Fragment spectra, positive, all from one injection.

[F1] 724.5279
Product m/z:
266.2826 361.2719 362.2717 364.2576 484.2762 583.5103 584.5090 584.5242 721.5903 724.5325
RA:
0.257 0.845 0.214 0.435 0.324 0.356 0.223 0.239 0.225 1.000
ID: Ion formula C41H75NO7P+; adduct and structure open. Class: Glycerophospholipids. (p = 0.96). tR 13.8 min.
Fragment ions: 266.2826 C18H36N+ | 361.2719 C23H37O3+ | 364.2576 C18H39NO4P+ | 484.2762 C25H43NO6P+ | 583.5103 C39H67O3+ (C2H8NO4P lost) | 584.5090 C35H71NO3P+ (C6H4O4 lost) | 724.5325 C41H75NO7P+ (precursor)

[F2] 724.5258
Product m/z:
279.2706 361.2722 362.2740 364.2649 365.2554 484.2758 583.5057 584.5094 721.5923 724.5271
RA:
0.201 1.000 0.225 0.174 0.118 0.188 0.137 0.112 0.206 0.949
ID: Ion formula C41H75NO7P+; adduct and structure open. Class: Glycerophospholipids. (p = 0.98). tR 13.8 min.
Fragment ions: 361.2722 C23H37O3+ | 484.2758 C25H43NO6P+ | 583.5057 C39H67O3+ (C2H8NO4P lost) | 584.5094 C35H71NO3P+ (C6H4O4 lost) | 724.5271 C41H75NO7P+ (precursor)

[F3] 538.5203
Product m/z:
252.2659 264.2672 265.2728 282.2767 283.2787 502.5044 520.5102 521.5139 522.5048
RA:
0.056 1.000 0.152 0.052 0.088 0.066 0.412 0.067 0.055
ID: [M+H]+ of Cer 18:1;O2/16:0, C34H67NO3 (rule-based lipid annotation). Double-bond positions are not determined. tR 13.8 min.
Fragment ions: 252.2659 C17H34N+ | 264.2672 C18H34N+ | 282.2767 C18H36NO+ | 520.5102 C34H66NO2+ (H2O lost)

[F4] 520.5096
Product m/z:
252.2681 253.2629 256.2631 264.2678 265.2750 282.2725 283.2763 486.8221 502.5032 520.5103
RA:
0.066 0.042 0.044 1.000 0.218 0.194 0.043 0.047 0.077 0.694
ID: Ion formula C34H66NO2+; adduct and structure open. Class: Sphingolipids. (p = 1.00). tR 13.8 min.
Fragment ions: 252.2681 C17H34N+ | 256.2631 C16H34NO+ | 264.2678 C18H34N+ | 520.5103 C34H66NO2+ (precursor)

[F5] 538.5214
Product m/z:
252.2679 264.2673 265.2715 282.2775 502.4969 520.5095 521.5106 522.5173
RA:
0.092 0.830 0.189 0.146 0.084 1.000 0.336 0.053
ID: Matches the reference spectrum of Cer 18:1;O2/16:0: C34H67NO3, ion [M+H]+. tR 13.9 min.
Fragment ions: 252.2679 C17H34N+ | 264.2673 C18H34N+ | 282.2775 C18H36NO+ | 502.4969 C34H64NO+ (2 H2O lost) | 520.5095 C34H66NO2+ (H2O lost)

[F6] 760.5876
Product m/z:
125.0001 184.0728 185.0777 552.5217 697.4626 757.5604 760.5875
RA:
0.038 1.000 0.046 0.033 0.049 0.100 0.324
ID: [M+H]+ of PC 34:1, C42H82NO8P. (p = 0.93). tR 14.1 min.
Fragment ions: 184.0728 C5H15NO4P+ | 760.5875 C42H83NO8P+ (precursor)

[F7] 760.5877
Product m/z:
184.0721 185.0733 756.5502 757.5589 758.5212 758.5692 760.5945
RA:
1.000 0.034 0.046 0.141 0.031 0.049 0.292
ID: [M+H]+ of PC 34:1, C42H82NO8P. (p = 0.92). tR 14.1 min.
Fragment ions: 184.0721 C5H15NO4P+

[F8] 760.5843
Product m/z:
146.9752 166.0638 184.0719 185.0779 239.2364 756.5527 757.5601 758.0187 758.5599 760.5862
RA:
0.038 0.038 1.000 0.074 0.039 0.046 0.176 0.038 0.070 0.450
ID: [M+H]+ of PC 34:1, C42H82NO8P (rule-based lipid annotation). tR 14.2 min.
Fragment ions: 184.0719 C5H15NO4P+ | 760.5862 C42H83NO8P+ (precursor)

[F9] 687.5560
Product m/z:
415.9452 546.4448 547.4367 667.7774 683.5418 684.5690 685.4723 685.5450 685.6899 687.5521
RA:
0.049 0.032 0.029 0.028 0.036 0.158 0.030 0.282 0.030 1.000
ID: No confident match or formula. tR 14.3 min.

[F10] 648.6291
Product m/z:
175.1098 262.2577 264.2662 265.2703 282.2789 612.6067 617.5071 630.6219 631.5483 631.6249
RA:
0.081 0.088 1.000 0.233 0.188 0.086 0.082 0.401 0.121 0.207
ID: ceramide; Cer 18:1;O2/24:1; C42H81NO3; [M+H]+. tR 14.4 min.
Fragment ions: 175.1098 C12H15O+ | 264.2662 C18H34N+ | 282.2789 C18H36NO+ | 612.6067 C42H78NO+ (2 H2O lost) | 630.6219 C42H80NO2+ (H2O lost)

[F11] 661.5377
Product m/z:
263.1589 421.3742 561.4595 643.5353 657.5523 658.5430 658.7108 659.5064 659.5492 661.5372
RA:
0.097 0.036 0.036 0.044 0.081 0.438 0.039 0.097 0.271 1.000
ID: Unknown. tR 14.4 min.

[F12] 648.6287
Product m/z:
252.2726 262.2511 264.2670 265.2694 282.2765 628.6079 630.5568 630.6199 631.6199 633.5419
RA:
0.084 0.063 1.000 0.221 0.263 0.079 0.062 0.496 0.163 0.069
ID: Level 3: Cer 18:1;O2/24:1 | C42H81NO3 | [M+H]+. tR 14.4 min.
Fragment ions: 262.2511 C18H32N+ | 264.2670 C18H34N+ | 282.2765 C18H36NO+ | 630.6199 C42H80NO2+ (H2O lost)

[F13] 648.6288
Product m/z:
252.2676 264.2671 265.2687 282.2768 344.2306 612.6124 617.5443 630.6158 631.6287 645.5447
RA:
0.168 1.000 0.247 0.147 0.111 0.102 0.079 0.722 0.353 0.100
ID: Cer 18:1;O2/24:1, C42H81NO3, [M+H]+; ceramide by its class-specific fragments. tR 14.4 min.
Fragment ions: 252.2676 C17H34N+ | 264.2671 C18H34N+ | 282.2768 C18H36NO+ | 630.6158 C42H80NO2+ (H2O lost)

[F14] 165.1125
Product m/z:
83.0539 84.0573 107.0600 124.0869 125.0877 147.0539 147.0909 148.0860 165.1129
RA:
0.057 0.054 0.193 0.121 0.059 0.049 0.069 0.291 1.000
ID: Ion formula C8H13N4+; adduct and structure open. (p = 0.90). tR 14.7 min.
Fragment ions: 107.0600 C6H7N2+ (C2H6N2 lost) | 124.0869 C6H10N3+ (C2H3N lost) | 148.0860 C8H10N3+ (NH3 lost) | 165.1129 C8H13N4+ (precursor)

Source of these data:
Organism: Mus musculus
Acquired on: maXis
Preparation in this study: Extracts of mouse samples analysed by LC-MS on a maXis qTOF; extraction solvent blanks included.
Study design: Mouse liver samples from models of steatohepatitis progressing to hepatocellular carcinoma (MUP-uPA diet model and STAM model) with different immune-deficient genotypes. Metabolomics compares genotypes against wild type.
Model: MUP-uPA
Genotype: wild type
Study: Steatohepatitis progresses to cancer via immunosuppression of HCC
Keywords: HCC, NAFLD, NASH
